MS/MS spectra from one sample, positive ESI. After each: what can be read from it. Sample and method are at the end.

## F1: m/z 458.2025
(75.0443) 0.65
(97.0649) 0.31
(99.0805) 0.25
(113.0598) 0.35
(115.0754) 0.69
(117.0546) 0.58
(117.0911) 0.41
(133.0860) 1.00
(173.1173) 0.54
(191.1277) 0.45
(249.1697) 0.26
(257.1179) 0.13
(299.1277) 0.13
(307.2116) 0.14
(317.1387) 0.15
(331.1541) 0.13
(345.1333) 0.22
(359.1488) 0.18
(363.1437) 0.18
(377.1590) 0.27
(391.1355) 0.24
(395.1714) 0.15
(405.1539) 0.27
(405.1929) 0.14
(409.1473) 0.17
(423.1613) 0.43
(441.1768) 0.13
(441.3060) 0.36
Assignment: Likely formula C21H28O10 ([M+NH4]+, ion C21H32NO10+). It comes off at 348 s.
Fragment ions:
441.1768 = C21H29O10+ (loss of NH3)
405.1539 = C21H25O8+ (loss of 2 H2O + NH3)
395.1714 = C20H27O8+ (loss of CH5NO2)
377.1590 = C20H25O7+ (loss of CH7NO3)
363.1437 = C19H23O7+ (loss of C2H9NO3)
359.1488 = C20H23O6+ (loss of CH9NO4)
345.1333 = C19H21O6+ (loss of C2H11NO4)
331.1541 = C19H23O5+ (loss of C2H9NO5)
317.1387 = C18H21O5+ (loss of C3H11NO5)
299.1277 = C18H19O4+ (loss of C3H13NO6)
249.1697 = C12H25O5+
191.1277 = C9H19O4+
173.1173 = C9H17O3+
133.0860 = C6H13O3+
117.0911 = C6H13O2+
117.0546 = C5H9O3+
115.0754 = C6H11O2+
113.0598 = C6H9O2+
99.0805 = C6H11O+
97.0649 = C6H9O+
75.0443 = C3H7O2+

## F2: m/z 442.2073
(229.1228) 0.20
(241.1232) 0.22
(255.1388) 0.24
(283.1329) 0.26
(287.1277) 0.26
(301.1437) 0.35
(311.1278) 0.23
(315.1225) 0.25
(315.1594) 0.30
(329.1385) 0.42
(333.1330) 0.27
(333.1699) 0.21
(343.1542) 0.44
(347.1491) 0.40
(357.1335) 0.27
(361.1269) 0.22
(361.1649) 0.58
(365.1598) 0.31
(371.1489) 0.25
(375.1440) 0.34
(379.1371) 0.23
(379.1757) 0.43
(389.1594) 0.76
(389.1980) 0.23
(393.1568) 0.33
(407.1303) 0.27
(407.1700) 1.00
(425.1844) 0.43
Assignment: Likely formula C21H28O9 ([M+NH4]+, ion C21H32NO9+). It comes off at 347 s.
Fragment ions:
407.1700 = C21H27O8+ (loss of H2O + NH3)
389.1594 = C21H25O7+ (loss of 2 H2O + NH3)
379.1757 = C20H27O7+ (loss of CH5NO2)
375.1440 = C20H23O7+ (loss of CH9NO2)
371.1489 = C21H23O6+ (loss of H9NO3)
365.1598 = C19H25O7+ (loss of C2H7NO2)
361.1649 = C20H25O6+ (loss of CH7NO3)
357.1335 = C20H21O6+ (loss of CH11NO3)
347.1491 = C19H23O6+ (loss of C2H9NO3)
343.1542 = C20H23O5+ (loss of CH9NO4)
333.1699 = C19H25O5+ (loss of C2H7NO4)
333.1330 = C18H21O6+ (loss of C3H11NO3)
329.1385 = C19H21O5+ (loss of C2H11NO4)
315.1594 = C19H23O4+ (loss of C2H9NO5)
315.1225 = C18H19O5+ (loss of C3H13NO4)
311.1278 = C19H19O4+ (loss of C2H13NO5)
301.1437 = C18H21O4+ (loss of C3H11NO5)
283.1329 = C18H19O3+ (loss of C3H13NO6)
241.1232 = C16H17O2+
229.1228 = C15H17O2+

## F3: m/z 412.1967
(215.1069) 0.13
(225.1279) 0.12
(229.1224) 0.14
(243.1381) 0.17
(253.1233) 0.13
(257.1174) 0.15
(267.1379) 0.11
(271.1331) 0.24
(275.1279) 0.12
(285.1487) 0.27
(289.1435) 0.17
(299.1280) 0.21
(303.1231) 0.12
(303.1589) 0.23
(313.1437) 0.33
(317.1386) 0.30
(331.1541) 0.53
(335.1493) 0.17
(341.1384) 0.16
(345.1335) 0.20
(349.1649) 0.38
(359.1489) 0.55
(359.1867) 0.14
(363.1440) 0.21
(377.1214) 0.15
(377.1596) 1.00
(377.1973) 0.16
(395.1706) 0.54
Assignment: Likely formula C20H26O8 ([M+NH4]+, ion C20H30NO8+). It comes off at 349 s.
Fragment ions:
395.1706 = C20H27O8+ (loss of NH3)
377.1596 = C20H25O7+ (loss of H2O + NH3)
363.1440 = C19H23O7+ (loss of CH7NO)
359.1489 = C20H23O6+ (loss of 2 H2O + NH3)
349.1649 = C19H25O6+ (loss of CH5NO2)
345.1335 = C19H21O6+ (loss of CH9NO2)
341.1384 = C20H21O5+ (loss of H9NO3)
335.1493 = C18H23O6+ (loss of C2H7NO2)
331.1541 = C19H23O5+ (loss of CH7NO3)
317.1386 = C18H21O5+ (loss of C2H9NO3)
313.1437 = C19H21O4+ (loss of CH9NO4)
303.1589 = C18H23O4+ (loss of C2H7NO4)
303.1231 = C17H19O5+ (loss of C3H11NO3)
299.1280 = C18H19O4+ (loss of C2H11NO4)
289.1435 = C17H21O4+ (loss of C3H9NO4)
285.1487 = C18H21O3+ (loss of C2H9NO5)
275.1279 = C16H19O4+ (loss of C4H11NO4)
271.1331 = C17H19O3+ (loss of C3H11NO5)
267.1379 = C18H19O2+ (loss of C2H11NO6)
253.1233 = C17H17O2+ (loss of C3H13NO6)
243.1381 = C16H19O2+ (loss of C4H11NO6)
229.1224 = C15H17O2+ (loss of C5H13NO6)
225.1279 = C16H17O+ (loss of C4H13NO7)
215.1069 = C14H15O2+ (loss of C6H15NO6)

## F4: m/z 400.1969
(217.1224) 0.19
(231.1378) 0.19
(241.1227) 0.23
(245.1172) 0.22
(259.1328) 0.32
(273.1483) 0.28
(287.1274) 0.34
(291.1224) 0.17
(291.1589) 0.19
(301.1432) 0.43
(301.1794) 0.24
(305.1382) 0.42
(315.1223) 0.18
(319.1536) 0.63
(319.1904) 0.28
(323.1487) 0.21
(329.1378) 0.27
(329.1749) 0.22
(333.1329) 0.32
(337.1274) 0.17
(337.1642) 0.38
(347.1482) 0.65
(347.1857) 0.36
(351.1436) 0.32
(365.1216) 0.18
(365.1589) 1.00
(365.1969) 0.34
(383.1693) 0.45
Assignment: Likely formula C19H26O8 ([M+NH4]+, ion C19H30NO8+). It comes off at 351 s.
Fragment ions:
383.1693 = C19H27O8+ (loss of NH3)
365.1589 = C19H25O7+ (loss of H2O + NH3)
351.1436 = C18H23O7+ (loss of CH7NO)
347.1482 = C19H23O6+ (loss of 2 H2O + NH3)
337.1642 = C18H25O6+ (loss of CH5NO2)
337.1274 = C17H21O7+ (loss of C2H9NO)
333.1329 = C18H21O6+ (loss of CH9NO2)
329.1378 = C19H21O5+ (loss of H9NO3)
323.1487 = C17H23O6+ (loss of C2H7NO2)
319.1536 = C18H23O5+ (loss of CH7NO3)
315.1223 = C18H19O5+ (loss of CH11NO3)
305.1382 = C17H21O5+ (loss of C2H9NO3)
301.1432 = C18H21O4+ (loss of CH9NO4)
291.1589 = C17H23O4+ (loss of C2H7NO4)
291.1224 = C16H19O5+ (loss of C3H11NO3)
287.1274 = C17H19O4+ (loss of C2H11NO4)
273.1483 = C17H21O3+ (loss of C2H9NO5)
259.1328 = C16H19O3+ (loss of C3H11NO5)
241.1227 = C16H17O2+ (loss of C3H13NO6)
231.1378 = C15H19O2+ (loss of C4H11NO6)
217.1224 = C14H17O2+ (loss of C5H13NO6)

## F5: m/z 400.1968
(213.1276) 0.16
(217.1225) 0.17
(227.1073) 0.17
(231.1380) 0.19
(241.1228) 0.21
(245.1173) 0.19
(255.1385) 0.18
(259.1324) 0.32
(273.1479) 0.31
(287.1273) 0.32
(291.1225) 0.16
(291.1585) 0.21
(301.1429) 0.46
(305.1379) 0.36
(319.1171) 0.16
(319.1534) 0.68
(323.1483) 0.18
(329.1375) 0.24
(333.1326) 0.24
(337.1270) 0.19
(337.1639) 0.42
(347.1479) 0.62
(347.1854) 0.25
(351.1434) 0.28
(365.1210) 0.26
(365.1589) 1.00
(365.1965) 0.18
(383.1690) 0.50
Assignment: Likely formula C19H26O8 ([M+NH4]+, ion C19H30NO8+). It comes off at 344 s.
Fragment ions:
365.1589 = C19H25O7+ (loss of H2O + NH3)
351.1434 = C18H23O7+ (loss of CH7NO)
337.1639 = C18H25O6+ (loss of CH5NO2)
333.1326 = C18H21O6+ (loss of CH9NO2)
323.1483 = C17H23O6+ (loss of C2H7NO2)
319.1534 = C18H23O5+ (loss of CH7NO3)
319.1171 = C17H19O6+ (loss of C2H11NO2)
305.1379 = C17H21O5+ (loss of C2H9NO3)
301.1429 = C18H21O4+ (loss of CH9NO4)
291.1585 = C17H23O4+ (loss of C2H7NO4)
291.1225 = C16H19O5+ (loss of C3H11NO3)
287.1273 = C17H19O4+ (loss of C2H11NO4)
273.1479 = C17H21O3+ (loss of C2H9NO5)
259.1324 = C16H19O3+ (loss of C3H11NO5)
255.1385 = C17H19O2+ (loss of C2H11NO6)
241.1228 = C16H17O2+ (loss of C3H13NO6)
231.1380 = C15H19O2+ (loss of C4H11NO6)
217.1225 = C14H17O2+ (loss of C5H13NO6)
213.1276 = C15H17O+ (loss of C4H13NO7)

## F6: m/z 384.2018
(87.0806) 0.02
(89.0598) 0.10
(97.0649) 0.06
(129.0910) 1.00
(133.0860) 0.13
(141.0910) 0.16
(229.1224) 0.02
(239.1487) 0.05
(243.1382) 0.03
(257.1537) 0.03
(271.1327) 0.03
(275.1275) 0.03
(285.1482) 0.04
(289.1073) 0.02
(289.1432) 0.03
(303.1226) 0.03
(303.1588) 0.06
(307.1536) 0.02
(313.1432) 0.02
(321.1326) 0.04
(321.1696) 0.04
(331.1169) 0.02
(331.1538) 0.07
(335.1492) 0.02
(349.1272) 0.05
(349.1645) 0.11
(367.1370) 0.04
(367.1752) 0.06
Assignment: Likely formula C19H26O7 ([M+NH4]+, ion C19H30NO7+). It comes off at 354 s.
Fragment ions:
367.1752 = C19H27O7+ (loss of NH3)
349.1645 = C19H25O6+ (loss of H2O + NH3)
331.1538 = C19H23O5+ (loss of 2 H2O + NH3)
303.1588 = C18H23O4+ (loss of CH7NO3)
239.1487 = C10H23O6+ (loss of C9H7NO)
141.0910 = C8H13O2+
133.0860 = C6H13O3+
129.0910 = C7H13O2+
97.0649 = C6H9O+
89.0598 = C4H9O2+

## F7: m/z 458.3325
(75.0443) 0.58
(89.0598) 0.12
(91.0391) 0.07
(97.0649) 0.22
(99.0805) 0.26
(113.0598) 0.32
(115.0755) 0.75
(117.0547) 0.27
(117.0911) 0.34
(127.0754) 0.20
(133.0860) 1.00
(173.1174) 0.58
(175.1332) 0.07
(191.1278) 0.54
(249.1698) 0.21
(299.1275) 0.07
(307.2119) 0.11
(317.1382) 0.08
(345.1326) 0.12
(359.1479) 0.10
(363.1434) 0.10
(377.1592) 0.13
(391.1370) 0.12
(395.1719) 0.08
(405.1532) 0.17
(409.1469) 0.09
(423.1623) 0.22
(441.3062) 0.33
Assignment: Likely formula C21H44O9 ([M+NH4]+, ion C21H48NO9+). It comes off at 345 s.
Fragment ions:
441.3062 = C21H45O9+ (loss of NH3)
249.1698 = C12H25O5+
191.1278 = C9H19O4+
175.1332 = C9H19O3+
173.1174 = C9H17O3+
133.0860 = C6H13O3+
127.0754 = C7H11O2+
117.0911 = C6H13O2+
117.0547 = C5H9O3+
115.0755 = C6H11O2+
113.0598 = C6H9O2+
99.0805 = C6H11O+
97.0649 = C6H9O+
91.0391 = C3H7O3+
89.0598 = C4H9O2+
75.0443 = C3H7O2+

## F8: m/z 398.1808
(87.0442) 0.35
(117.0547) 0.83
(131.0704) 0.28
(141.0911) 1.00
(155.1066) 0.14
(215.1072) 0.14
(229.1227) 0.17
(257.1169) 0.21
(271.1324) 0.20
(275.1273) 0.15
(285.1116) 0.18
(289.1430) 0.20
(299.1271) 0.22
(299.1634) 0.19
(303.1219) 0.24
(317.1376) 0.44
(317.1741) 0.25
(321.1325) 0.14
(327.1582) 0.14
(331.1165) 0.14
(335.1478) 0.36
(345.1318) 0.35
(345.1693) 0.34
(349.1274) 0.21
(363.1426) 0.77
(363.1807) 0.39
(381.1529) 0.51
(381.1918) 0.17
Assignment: Likely formula C19H24O8 ([M+NH4]+, ion C19H28NO8+). It comes off at 346 s.
Fragment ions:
349.1274 = C18H21O7+ (loss of CH7NO)
303.1219 = C17H19O5+ (loss of C2H9NO3)
299.1271 = C18H19O4+ (loss of CH9NO4)
289.1430 = C17H21O4+ (loss of C2H7NO4)
285.1116 = C17H17O4+ (loss of C2H11NO4)
275.1273 = C16H19O4+ (loss of C3H9NO4)
271.1324 = C17H19O3+ (loss of C2H9NO5)
257.1169 = C16H17O3+ (loss of C3H11NO5)
229.1227 = C15H17O2+ (loss of C4H11NO6)
215.1072 = C14H15O2+ (loss of C5H13NO6)
155.1066 = C9H15O2+
141.0911 = C8H13O2+
131.0704 = C6H11O3+
117.0547 = C5H9O3+
87.0442 = C4H7O2+

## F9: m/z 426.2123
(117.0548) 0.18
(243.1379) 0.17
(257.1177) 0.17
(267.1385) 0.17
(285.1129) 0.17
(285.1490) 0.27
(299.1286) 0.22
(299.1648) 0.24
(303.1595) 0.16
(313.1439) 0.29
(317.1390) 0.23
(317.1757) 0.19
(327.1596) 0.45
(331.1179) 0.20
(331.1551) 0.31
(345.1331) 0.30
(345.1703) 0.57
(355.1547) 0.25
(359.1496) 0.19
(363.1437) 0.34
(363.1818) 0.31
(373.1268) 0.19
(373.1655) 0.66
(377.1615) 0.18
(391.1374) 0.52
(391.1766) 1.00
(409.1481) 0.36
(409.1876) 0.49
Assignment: Likely formula C21H28O8 ([M+NH4]+, ion C21H32NO8+). It comes off at 347 s.
Fragment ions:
391.1766 = C21H27O7+ (loss of H2O + NH3)
373.1655 = C21H25O6+ (loss of 2 H2O + NH3)
363.1437 = C19H23O7+ (loss of C2H9NO)
359.1496 = C20H23O6+ (loss of CH9NO2)
355.1547 = C21H23O5+ (loss of H9NO3)
345.1703 = C20H25O5+ (loss of CH7NO3)
345.1331 = C19H21O6+ (loss of C2H11NO2)
331.1551 = C19H23O5+ (loss of C2H9NO3)
331.1179 = C18H19O6+ (loss of C3H13NO2)
327.1596 = C20H23O4+ (loss of CH9NO4)
317.1757 = C19H25O4+ (loss of C2H7NO4)
317.1390 = C18H21O5+ (loss of C3H11NO3)
313.1439 = C19H21O4+ (loss of C2H11NO4)
303.1595 = C18H23O4+ (loss of C3H9NO4)
299.1648 = C19H23O3+ (loss of C2H9NO5)
299.1286 = C18H19O4+ (loss of C3H13NO4)
285.1490 = C18H21O3+ (loss of C3H11NO5)
267.1385 = C18H19O2+ (loss of C3H13NO6)
243.1379 = C16H19O2+ (loss of C5H13NO6)
117.0548 = C5H9O3+

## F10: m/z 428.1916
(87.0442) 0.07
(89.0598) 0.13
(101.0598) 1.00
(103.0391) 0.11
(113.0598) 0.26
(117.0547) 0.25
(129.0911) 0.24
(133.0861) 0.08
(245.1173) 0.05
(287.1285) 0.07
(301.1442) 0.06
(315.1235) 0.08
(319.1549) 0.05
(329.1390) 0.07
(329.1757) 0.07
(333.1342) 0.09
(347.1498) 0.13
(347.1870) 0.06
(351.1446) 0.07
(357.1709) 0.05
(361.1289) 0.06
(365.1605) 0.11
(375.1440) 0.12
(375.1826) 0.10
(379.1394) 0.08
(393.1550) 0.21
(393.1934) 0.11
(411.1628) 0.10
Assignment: Likely formula C20H26O9 ([M+NH4]+, ion C20H30NO9+). It comes off at 352 s.
Fragment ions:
393.1550 = C20H25O8+ (loss of H2O + NH3)
379.1394 = C19H23O8+ (loss of CH7NO)
375.1440 = C20H23O7+ (loss of 2 H2O + NH3)
365.1605 = C19H25O7+ (loss of CH5NO2)
361.1289 = C19H21O7+ (loss of CH9NO2)
351.1446 = C18H23O7+ (loss of C2H7NO2)
347.1498 = C19H23O6+ (loss of CH7NO3)
333.1342 = C18H21O6+ (loss of C2H9NO3)
329.1390 = C19H21O5+ (loss of CH9NO4)
319.1549 = C18H23O5+ (loss of C2H7NO4)
315.1235 = C18H19O5+ (loss of C2H11NO4)
301.1442 = C18H21O4+ (loss of C2H9NO5)
287.1285 = C17H19O4+ (loss of C3H11NO5)
245.1173 = C15H17O3+ (loss of C5H13NO6)
133.0861 = C6H13O3+
129.0911 = C7H13O2+
117.0547 = C5H9O3+
113.0598 = C6H9O2+
103.0391 = C4H7O3+
101.0598 = C5H9O2+
89.0598 = C4H9O2+
87.0442 = C4H7O2+

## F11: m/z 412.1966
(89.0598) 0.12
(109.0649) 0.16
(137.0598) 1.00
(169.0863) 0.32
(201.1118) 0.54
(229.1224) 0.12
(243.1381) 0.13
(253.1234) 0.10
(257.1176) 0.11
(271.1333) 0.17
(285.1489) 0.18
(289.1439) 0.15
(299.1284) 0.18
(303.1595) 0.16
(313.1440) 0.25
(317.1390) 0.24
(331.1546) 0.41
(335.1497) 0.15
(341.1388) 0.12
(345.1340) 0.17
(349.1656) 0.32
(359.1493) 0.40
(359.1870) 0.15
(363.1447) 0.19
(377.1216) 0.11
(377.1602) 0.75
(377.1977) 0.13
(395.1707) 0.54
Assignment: Likely formula C20H26O8 ([M+NH4]+, ion C20H30NO8+). It comes off at 355 s.
Fragment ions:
395.1707 = C20H27O8+ (loss of NH3)
377.1602 = C20H25O7+ (loss of H2O + NH3)
363.1447 = C19H23O7+ (loss of CH7NO)
359.1493 = C20H23O6+ (loss of 2 H2O + NH3)
349.1656 = C19H25O6+ (loss of CH5NO2)
345.1340 = C19H21O6+ (loss of CH9NO2)
341.1388 = C20H21O5+ (loss of H9NO3)
335.1497 = C18H23O6+ (loss of C2H7NO2)
331.1546 = C19H23O5+ (loss of CH7NO3)
317.1390 = C18H21O5+ (loss of C2H9NO3)
313.1440 = C19H21O4+ (loss of CH9NO4)
303.1595 = C18H23O4+ (loss of C2H7NO4)
299.1284 = C18H19O4+ (loss of C2H11NO4)
289.1439 = C17H21O4+ (loss of C3H9NO4)
285.1489 = C18H21O3+ (loss of C2H9NO5)
271.1333 = C17H19O3+ (loss of C3H11NO5)
253.1234 = C17H17O2+ (loss of C3H13NO6)
243.1381 = C16H19O2+ (loss of C4H11NO6)
229.1224 = C15H17O2+ (loss of C5H13NO6)
201.1118 = C10H17O4+
169.0863 = C9H13O3+
137.0598 = C8H9O2+
109.0649 = C7H9O+
89.0598 = C4H9O2+

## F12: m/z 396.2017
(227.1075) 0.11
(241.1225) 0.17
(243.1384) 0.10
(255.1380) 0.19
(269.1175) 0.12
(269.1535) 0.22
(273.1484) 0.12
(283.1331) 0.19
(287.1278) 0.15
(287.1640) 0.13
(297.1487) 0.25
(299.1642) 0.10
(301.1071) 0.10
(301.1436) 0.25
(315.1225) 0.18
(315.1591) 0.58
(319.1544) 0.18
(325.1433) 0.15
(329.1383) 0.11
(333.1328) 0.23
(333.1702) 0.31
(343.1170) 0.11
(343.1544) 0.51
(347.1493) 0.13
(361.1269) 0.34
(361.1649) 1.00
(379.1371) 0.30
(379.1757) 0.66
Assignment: Likely formula C20H26O7 ([M+NH4]+, ion C20H30NO7+). It comes off at 355 s.
Fragment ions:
379.1757 = C20H27O7+ (loss of NH3)
361.1649 = C20H25O6+ (loss of H2O + NH3)
347.1493 = C19H23O6+ (loss of CH7NO)
343.1544 = C20H23O5+ (loss of 2 H2O + NH3)
333.1702 = C19H25O5+ (loss of CH5NO2)
333.1328 = C18H21O6+ (loss of C2H9NO)
329.1383 = C19H21O5+ (loss of CH9NO2)
325.1433 = C20H21O4+ (loss of H9NO3)
319.1544 = C18H23O5+ (loss of C2H7NO2)
315.1591 = C19H23O4+ (loss of CH7NO3)
315.1225 = C18H19O5+ (loss of C2H11NO2)
301.1436 = C18H21O4+ (loss of C2H9NO3)
301.1071 = C17H17O5+ (loss of C3H13NO2)
299.1642 = C19H23O3+ (loss of CH7NO4)
297.1487 = C19H21O3+ (loss of CH9NO4)
287.1640 = C18H23O3+ (loss of C2H7NO4)
287.1278 = C17H19O4+ (loss of C3H11NO3)
283.1331 = C18H19O3+ (loss of C2H11NO4)
273.1484 = C17H21O3+ (loss of C3H9NO4)
269.1535 = C18H21O2+ (loss of C2H9NO5)
269.1175 = C17H17O3+ (loss of C3H13NO4)
255.1380 = C17H19O2+ (loss of C3H11NO5)
243.1384 = C16H19O2+ (loss of C4H11NO5)

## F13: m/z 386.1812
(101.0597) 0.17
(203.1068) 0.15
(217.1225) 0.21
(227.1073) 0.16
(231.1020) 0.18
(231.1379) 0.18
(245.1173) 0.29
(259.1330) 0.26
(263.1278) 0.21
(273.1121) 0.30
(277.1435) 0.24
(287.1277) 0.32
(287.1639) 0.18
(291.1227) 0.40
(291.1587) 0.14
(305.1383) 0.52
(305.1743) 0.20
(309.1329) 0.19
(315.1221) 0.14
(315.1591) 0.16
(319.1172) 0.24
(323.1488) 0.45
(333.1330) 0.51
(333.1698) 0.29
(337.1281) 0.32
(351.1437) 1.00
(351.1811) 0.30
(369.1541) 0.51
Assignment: Likely formula C18H24O8 ([M+NH4]+, ion C18H28NO8+). It comes off at 344 s.
Fragment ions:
369.1541 = C18H25O8+ (loss of NH3)
351.1437 = C18H23O7+ (loss of H2O + NH3)
337.1281 = C17H21O7+ (loss of CH7NO)
333.1330 = C18H21O6+ (loss of 2 H2O + NH3)
323.1488 = C17H23O6+ (loss of CH5NO2)
319.1172 = C17H19O6+ (loss of CH9NO2)
315.1221 = C18H19O5+ (loss of H9NO3)
309.1329 = C16H21O6+ (loss of C2H7NO2)
305.1383 = C17H21O5+ (loss of CH7NO3)
291.1587 = C17H23O4+ (loss of CH5NO4)
291.1227 = C16H19O5+ (loss of C2H9NO3)
287.1277 = C17H19O4+ (loss of CH9NO4)
277.1435 = C16H21O4+ (loss of C2H7NO4)
273.1121 = C16H17O4+ (loss of C2H11NO4)
263.1278 = C15H19O4+ (loss of C3H9NO4)
259.1330 = C16H19O3+ (loss of C2H9NO5)
245.1173 = C15H17O3+ (loss of C3H11NO5)
231.1379 = C15H19O2+ (loss of C3H9NO6)
227.1073 = C15H15O2+ (loss of C3H13NO6)
217.1225 = C14H17O2+ (loss of C4H11NO6)
203.1068 = C13H15O2+ (loss of C5H13NO6)
101.0597 = C5H9O2+

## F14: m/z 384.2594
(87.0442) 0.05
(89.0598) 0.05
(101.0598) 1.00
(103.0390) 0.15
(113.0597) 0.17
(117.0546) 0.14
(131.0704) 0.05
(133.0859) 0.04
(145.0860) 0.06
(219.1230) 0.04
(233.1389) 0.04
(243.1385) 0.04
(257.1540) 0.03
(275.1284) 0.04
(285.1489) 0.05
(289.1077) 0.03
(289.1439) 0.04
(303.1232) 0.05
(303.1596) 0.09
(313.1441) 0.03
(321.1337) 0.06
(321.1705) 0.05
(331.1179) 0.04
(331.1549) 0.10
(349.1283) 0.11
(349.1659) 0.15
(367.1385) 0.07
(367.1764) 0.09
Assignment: Likely formula C17H34O8 ([M+NH4]+, ion C17H38NO8+). It comes off at 345 s.
Fragment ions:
145.0860 = C7H13O3+
133.0859 = C6H13O3+
131.0704 = C6H11O3+
117.0546 = C5H9O3+
113.0597 = C6H9O2+
103.0390 = C4H7O3+
101.0598 = C5H9O2+
89.0598 = C4H9O2+
87.0442 = C4H7O2+

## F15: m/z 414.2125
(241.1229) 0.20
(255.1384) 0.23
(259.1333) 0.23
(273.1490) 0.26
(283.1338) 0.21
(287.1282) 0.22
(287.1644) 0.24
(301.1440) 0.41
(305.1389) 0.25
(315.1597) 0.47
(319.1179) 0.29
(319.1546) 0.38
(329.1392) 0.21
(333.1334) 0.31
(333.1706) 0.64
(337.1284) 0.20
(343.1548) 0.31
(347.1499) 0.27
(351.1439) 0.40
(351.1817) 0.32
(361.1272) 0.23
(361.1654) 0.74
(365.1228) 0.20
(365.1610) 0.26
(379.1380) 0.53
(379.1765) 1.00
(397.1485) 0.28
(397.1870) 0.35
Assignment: Likely formula C20H28O8 ([M+NH4]+, ion C20H32NO8+). It comes off at 355 s.
Fragment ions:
397.1870 = C20H29O8+ (loss of NH3)
379.1765 = C20H27O7+ (loss of H2O + NH3)
361.1654 = C20H25O6+ (loss of 2 H2O + NH3)
351.1439 = C18H23O7+ (loss of C2H9NO)
347.1499 = C19H23O6+ (loss of CH9NO2)
343.1548 = C20H23O5+ (loss of H9NO3)
337.1284 = C17H21O7+ (loss of C3H11NO)
333.1706 = C19H25O5+ (loss of CH7NO3)
333.1334 = C18H21O6+ (loss of C2H11NO2)
329.1392 = C19H21O5+ (loss of CH11NO3)
319.1546 = C18H23O5+ (loss of C2H9NO3)
319.1179 = C17H19O6+ (loss of C3H13NO2)
315.1597 = C19H23O4+ (loss of CH9NO4)
305.1389 = C17H21O5+ (loss of C3H11NO3)
301.1440 = C18H21O4+ (loss of C2H11NO4)
287.1644 = C18H23O3+ (loss of C2H9NO5)
287.1282 = C17H19O4+ (loss of C3H13NO4)
283.1338 = C18H19O3+ (loss of C2H13NO5)
273.1490 = C17H21O3+ (loss of C3H11NO5)
255.1384 = C17H19O2+ (loss of C3H13NO6)

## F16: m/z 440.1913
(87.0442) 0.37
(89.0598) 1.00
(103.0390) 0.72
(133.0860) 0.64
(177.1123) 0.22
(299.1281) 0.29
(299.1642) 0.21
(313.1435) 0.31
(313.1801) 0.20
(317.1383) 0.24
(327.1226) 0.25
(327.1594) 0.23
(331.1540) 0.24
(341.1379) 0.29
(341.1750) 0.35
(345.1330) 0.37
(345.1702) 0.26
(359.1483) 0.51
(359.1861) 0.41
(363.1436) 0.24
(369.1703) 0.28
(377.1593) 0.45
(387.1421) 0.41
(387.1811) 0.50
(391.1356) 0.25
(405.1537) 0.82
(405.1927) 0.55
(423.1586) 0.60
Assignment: Likely formula C21H26O9 ([M+NH4]+, ion C21H30NO9+). It comes off at 350 s.
Fragment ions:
405.1537 = C21H25O8+ (loss of H2O + NH3)
377.1593 = C20H25O7+ (loss of CH5NO2)
363.1436 = C19H23O7+ (loss of C2H7NO2)
359.1483 = C20H23O6+ (loss of CH7NO3)
345.1702 = C20H25O5+ (loss of CH5NO4)
345.1330 = C19H21O6+ (loss of C2H9NO3)
341.1379 = C20H21O5+ (loss of CH9NO4)
331.1540 = C19H23O5+ (loss of C2H7NO4)
327.1594 = C20H23O4+ (loss of CH7NO5)
327.1226 = C19H19O5+ (loss of C2H11NO4)
317.1383 = C18H21O5+ (loss of C3H9NO4)
313.1801 = C20H25O3+ (loss of CH5NO6)
313.1435 = C19H21O4+ (loss of C2H9NO5)
299.1642 = C19H23O3+ (loss of C2H7NO6)
299.1281 = C18H19O4+ (loss of C3H11NO5)
177.1123 = C8H17O4+
133.0860 = C6H13O3+
103.0390 = C4H7O3+
89.0598 = C4H9O2+
87.0442 = C4H7O2+

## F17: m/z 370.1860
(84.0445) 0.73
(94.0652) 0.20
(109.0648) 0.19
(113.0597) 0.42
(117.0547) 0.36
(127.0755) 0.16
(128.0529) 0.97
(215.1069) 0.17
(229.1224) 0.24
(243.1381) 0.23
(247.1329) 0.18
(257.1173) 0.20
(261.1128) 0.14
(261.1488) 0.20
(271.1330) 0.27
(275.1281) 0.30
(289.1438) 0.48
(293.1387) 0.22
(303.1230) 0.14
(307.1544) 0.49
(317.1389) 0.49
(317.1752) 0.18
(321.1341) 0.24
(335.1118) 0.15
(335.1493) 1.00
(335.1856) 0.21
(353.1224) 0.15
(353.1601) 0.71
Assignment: Composition C18H28NO7+; not identified further. It comes off at 349 s.
Fragment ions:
353.1601 = C18H25O7+ (loss of NH3)
335.1493 = C18H23O6+ (loss of H2O + NH3)
321.1341 = C17H21O6+ (loss of CH7NO)
317.1389 = C18H21O5+ (loss of 2 H2O + NH3)
307.1544 = C17H23O5+ (loss of CH5NO2)
303.1230 = C17H19O5+ (loss of CH9NO2)
293.1387 = C16H21O5+ (loss of C2H7NO2)
289.1438 = C17H21O4+ (loss of CH7NO3)
275.1281 = C16H19O4+ (loss of C2H9NO3)
271.1330 = C17H19O3+ (loss of CH9NO4)
261.1488 = C16H21O3+ (loss of C2H7NO4)
261.1128 = C15H17O4+ (loss of C3H11NO3)
257.1173 = C16H17O3+ (loss of C2H11NO4)
247.1329 = C15H19O3+ (loss of C3H9NO4)
243.1381 = C16H19O2+ (loss of C2H9NO5)
229.1224 = C15H17O2+ (loss of C3H11NO5)
127.0755 = C7H11O2+
117.0547 = C5H9O3+
113.0597 = C6H9O2+
109.0648 = C7H9O+

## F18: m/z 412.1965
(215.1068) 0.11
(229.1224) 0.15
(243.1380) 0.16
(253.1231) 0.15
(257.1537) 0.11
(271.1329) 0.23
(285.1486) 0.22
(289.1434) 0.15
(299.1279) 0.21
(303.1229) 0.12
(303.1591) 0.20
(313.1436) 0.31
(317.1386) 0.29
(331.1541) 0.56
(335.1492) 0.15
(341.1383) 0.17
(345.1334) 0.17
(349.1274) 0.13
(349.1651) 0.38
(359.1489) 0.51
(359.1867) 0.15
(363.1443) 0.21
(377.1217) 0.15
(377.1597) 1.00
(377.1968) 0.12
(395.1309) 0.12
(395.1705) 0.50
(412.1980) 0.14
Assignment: Likely formula C20H26O8 ([M+NH4]+, ion C20H30NO8+). It comes off at 343 s.
Fragment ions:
412.1980 = precursor
395.1705 = C20H27O8+ (loss of NH3)
377.1597 = C20H25O7+ (loss of H2O + NH3)
363.1443 = C19H23O7+ (loss of CH7NO)
359.1489 = C20H23O6+ (loss of 2 H2O + NH3)
349.1651 = C19H25O6+ (loss of CH5NO2)
349.1274 = C18H21O7+ (loss of C2H9NO)
345.1334 = C19H21O6+ (loss of CH9NO2)
341.1383 = C20H21O5+ (loss of H9NO3)
335.1492 = C18H23O6+ (loss of C2H7NO2)
331.1541 = C19H23O5+ (loss of CH7NO3)
317.1386 = C18H21O5+ (loss of C2H9NO3)
313.1436 = C19H21O4+ (loss of CH9NO4)
303.1591 = C18H23O4+ (loss of C2H7NO4)
303.1229 = C17H19O5+ (loss of C3H11NO3)
299.1279 = C18H19O4+ (loss of C2H11NO4)
289.1434 = C17H21O4+ (loss of C3H9NO4)
285.1486 = C18H21O3+ (loss of C2H9NO5)
271.1329 = C17H19O3+ (loss of C3H11NO5)
257.1537 = C17H21O2+ (loss of C3H9NO6)
253.1231 = C17H17O2+ (loss of C3H13NO6)
243.1380 = C16H19O2+ (loss of C4H11NO6)
229.1224 = C15H17O2+ (loss of C5H13NO6)
215.1068 = C14H15O2+ (loss of C6H15NO6)

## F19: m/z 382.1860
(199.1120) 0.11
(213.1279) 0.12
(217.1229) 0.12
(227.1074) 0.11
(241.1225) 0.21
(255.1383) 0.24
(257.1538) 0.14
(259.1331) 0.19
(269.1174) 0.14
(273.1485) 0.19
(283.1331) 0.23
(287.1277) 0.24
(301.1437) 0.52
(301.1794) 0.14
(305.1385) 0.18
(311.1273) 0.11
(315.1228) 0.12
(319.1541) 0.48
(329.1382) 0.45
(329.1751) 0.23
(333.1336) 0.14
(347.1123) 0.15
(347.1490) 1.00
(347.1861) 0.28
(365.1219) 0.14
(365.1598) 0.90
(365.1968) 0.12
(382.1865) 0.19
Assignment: Likely formula C19H24O7 ([M+NH4]+, ion C19H28NO7+). It comes off at 348 s.
Fragment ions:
382.1865 = precursor
365.1598 = C19H25O7+ (loss of NH3)
347.1490 = C19H23O6+ (loss of H2O + NH3)
333.1336 = C18H21O6+ (loss of CH7NO)
329.1382 = C19H21O5+ (loss of 2 H2O + NH3)
319.1541 = C18H23O5+ (loss of CH5NO2)
315.1228 = C18H19O5+ (loss of CH9NO2)
311.1273 = C19H19O4+ (loss of H9NO3)
305.1385 = C17H21O5+ (loss of C2H7NO2)
301.1437 = C18H21O4+ (loss of CH7NO3)
287.1277 = C17H19O4+ (loss of C2H9NO3)
283.1331 = C18H19O3+ (loss of CH9NO4)
273.1485 = C17H21O3+ (loss of C2H7NO4)
269.1174 = C17H17O3+ (loss of C2H11NO4)
259.1331 = C16H19O3+ (loss of C3H9NO4)
257.1538 = C17H21O2+ (loss of C2H7NO5)
255.1383 = C17H19O2+ (loss of C2H9NO5)
241.1225 = C16H17O2+ (loss of C3H11NO5)
217.1229 = C14H17O2+ (loss of C5H11NO5)
213.1279 = C15H17O+ (loss of C4H11NO6)
199.1120 = C14H15O+ (loss of C5H13NO6)

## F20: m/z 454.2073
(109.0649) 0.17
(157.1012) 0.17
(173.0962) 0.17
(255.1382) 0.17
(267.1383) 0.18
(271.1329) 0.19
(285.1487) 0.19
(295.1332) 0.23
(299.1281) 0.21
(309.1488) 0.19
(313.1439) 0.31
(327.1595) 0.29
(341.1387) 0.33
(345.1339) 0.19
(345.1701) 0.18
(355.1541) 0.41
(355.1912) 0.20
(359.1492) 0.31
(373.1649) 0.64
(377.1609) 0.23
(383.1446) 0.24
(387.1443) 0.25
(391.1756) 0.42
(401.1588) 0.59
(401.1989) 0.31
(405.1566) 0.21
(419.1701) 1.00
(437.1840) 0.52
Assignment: Likely formula C22H28O9 ([M+NH4]+, ion C22H32NO9+). It comes off at 345 s.
Fragment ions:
419.1701 = C22H27O8+ (loss of H2O + NH3)
401.1588 = C22H25O7+ (loss of 2 H2O + NH3)
391.1756 = C21H27O7+ (loss of CH5NO2)
387.1443 = C21H23O7+ (loss of CH9NO2)
377.1609 = C20H25O7+ (loss of C2H7NO2)
373.1649 = C21H25O6+ (loss of CH7NO3)
359.1492 = C20H23O6+ (loss of C2H9NO3)
355.1541 = C21H23O5+ (loss of CH9NO4)
345.1701 = C20H25O5+ (loss of C2H7NO4)
345.1339 = C19H21O6+ (loss of C3H11NO3)
341.1387 = C20H21O5+ (loss of C2H11NO4)
327.1595 = C20H23O4+ (loss of C2H9NO5)
313.1439 = C19H21O4+ (loss of C3H11NO5)
309.1488 = C20H21O3+ (loss of C2H11NO6)
295.1332 = C19H19O3+ (loss of C3H13NO6)
285.1487 = C18H21O3+ (loss of C4H11NO6)
271.1329 = C17H19O3+ (loss of C5H13NO6)
255.1382 = C17H19O2+ (loss of C5H13NO7)
173.0962 = C12H13O+
157.1012 = C12H13+
109.0649 = C7H9O+

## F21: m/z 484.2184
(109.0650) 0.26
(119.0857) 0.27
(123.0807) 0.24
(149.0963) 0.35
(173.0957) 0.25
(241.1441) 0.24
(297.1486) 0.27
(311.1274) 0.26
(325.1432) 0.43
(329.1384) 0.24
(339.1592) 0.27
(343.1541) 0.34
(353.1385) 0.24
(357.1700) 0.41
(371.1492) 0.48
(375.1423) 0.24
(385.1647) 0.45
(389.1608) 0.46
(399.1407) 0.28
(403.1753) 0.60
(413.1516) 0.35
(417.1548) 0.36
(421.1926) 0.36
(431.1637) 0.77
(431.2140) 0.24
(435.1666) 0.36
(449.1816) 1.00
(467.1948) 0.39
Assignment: Likely formula C23H30O10 ([M+NH4]+, ion C23H34NO10+). It comes off at 351 s.
Fragment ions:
449.1816 = C23H29O9+ (loss of H2O + NH3)
417.1548 = C22H25O8+ (loss of CH9NO2)
403.1753 = C22H27O7+ (loss of CH7NO3)
389.1608 = C21H25O7+ (loss of C2H9NO3)
385.1647 = C22H25O6+ (loss of CH9NO4)
371.1492 = C21H23O6+ (loss of C2H11NO4)
357.1700 = C21H25O5+ (loss of C2H9NO5)
353.1385 = C21H21O5+ (loss of C2H13NO5)
343.1541 = C20H23O5+ (loss of C3H11NO5)
339.1592 = C21H23O4+ (loss of C2H11NO6)
325.1432 = C20H21O4+ (loss of C3H13NO6)
241.1441 = C13H21O4+
173.0957 = C12H13O+
149.0963 = C10H13O+
123.0807 = C8H11O+
119.0857 = C9H11+
109.0650 = C7H9O+

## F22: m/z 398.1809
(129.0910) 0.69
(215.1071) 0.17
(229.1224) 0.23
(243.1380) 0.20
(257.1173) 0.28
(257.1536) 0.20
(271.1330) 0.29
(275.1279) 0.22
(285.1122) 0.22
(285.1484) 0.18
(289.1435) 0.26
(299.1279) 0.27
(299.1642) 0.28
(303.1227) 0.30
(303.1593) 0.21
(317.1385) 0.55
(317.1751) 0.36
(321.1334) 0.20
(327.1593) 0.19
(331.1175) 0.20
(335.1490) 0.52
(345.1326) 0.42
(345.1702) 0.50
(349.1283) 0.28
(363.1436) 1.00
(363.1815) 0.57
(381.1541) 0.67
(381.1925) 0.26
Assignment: Likely formula C19H24O8 ([M+NH4]+, ion C19H28NO8+). It comes off at 352 s.
Fragment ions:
381.1541 = C19H25O8+ (loss of NH3)
363.1436 = C19H23O7+ (loss of H2O + NH3)
349.1283 = C18H21O7+ (loss of CH7NO)
345.1326 = C19H21O6+ (loss of 2 H2O + NH3)
335.1490 = C18H23O6+ (loss of CH5NO2)
331.1175 = C18H19O6+ (loss of CH9NO2)
321.1334 = C17H21O6+ (loss of C2H7NO2)
317.1385 = C18H21O5+ (loss of CH7NO3)
303.1593 = C18H23O4+ (loss of CH5NO4)
303.1227 = C17H19O5+ (loss of C2H9NO3)
299.1279 = C18H19O4+ (loss of CH9NO4)
289.1435 = C17H21O4+ (loss of C2H7NO4)
285.1484 = C18H21O3+ (loss of CH7NO5)
285.1122 = C17H17O4+ (loss of C2H11NO4)
275.1279 = C16H19O4+ (loss of C3H9NO4)
271.1330 = C17H19O3+ (loss of C2H9NO5)
257.1536 = C17H21O2+ (loss of C2H7NO6)
257.1173 = C16H17O3+ (loss of C3H11NO5)
243.1380 = C16H19O2+ (loss of C3H9NO6)
229.1224 = C15H17O2+ (loss of C4H11NO6)
215.1071 = C14H15O2+ (loss of C5H13NO6)
129.0910 = C7H13O2+

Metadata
Source given for the study: Ocean Environmental Samples
Acquired on: Q Exactive
Method: Q Exactive
Dataset: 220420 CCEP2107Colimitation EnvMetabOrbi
Tags: Ocean
